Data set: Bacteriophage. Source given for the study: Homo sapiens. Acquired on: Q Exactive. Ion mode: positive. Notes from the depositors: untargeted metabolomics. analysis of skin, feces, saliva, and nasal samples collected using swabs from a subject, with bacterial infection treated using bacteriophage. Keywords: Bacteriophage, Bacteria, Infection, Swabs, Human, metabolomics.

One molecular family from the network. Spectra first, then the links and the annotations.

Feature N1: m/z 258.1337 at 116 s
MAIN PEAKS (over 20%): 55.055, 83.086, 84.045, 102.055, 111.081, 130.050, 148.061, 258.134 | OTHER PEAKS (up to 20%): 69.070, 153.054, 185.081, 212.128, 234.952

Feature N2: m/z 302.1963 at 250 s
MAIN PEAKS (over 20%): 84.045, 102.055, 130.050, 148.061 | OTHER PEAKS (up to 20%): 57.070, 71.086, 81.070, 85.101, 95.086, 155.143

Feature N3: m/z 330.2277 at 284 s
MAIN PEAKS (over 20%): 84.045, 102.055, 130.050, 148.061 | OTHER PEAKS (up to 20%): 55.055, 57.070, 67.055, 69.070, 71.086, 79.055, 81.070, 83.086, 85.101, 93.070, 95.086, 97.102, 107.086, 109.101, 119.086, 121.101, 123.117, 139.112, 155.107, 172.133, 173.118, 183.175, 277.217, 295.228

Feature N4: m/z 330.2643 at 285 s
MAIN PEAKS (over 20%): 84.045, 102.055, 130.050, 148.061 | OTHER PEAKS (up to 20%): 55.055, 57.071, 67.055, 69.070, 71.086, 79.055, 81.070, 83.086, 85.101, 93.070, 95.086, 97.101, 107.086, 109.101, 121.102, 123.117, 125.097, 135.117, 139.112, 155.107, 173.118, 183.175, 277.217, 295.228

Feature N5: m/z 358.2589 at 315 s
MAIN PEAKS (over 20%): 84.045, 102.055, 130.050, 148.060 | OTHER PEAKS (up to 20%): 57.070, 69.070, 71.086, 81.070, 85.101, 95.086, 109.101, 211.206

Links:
N5 = N2 +C4H8 (56.063)
N3 = N2 +C2H4 (28.031)
N5 = N4 +CO (27.995)
N5 = N1 +C7H16 (100.125)

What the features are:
N2: Main product ions: 148.061 C5H10NO4+, 130.050 C5H8NO3+, 102.055 C4H8NO2+, 84.045 C4H6NO+. Neutral formula C15H27NO5 ([M+H]+); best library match Glu-C10:0, SMILES C(CC(=O)O)C(NC(=O)CCCCCCCCC)C(=O)O. A positional isomer or stereoisomer could give the same spectrum.
N5: Level 2: C19H35NO5 | [M+H]+ | CCCCCCCCCCCCCC(=O)NC(CCC(=O)O)C(=O)O Chain isomers are possible.
N3: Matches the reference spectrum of glutamate dodecanoic acid. Formula C17H31NO5, ion [M+H]+, structure CCCCCCCCCCCC(=O)NC(CCC(=O)O)C(=O)O. The spectrum does not place double bonds or branches.
N4: Composition C18H36NO4+; not identified further.
N1: Composition C12H20NO5+; not identified further. Class: Carboxylic acids and derivatives.
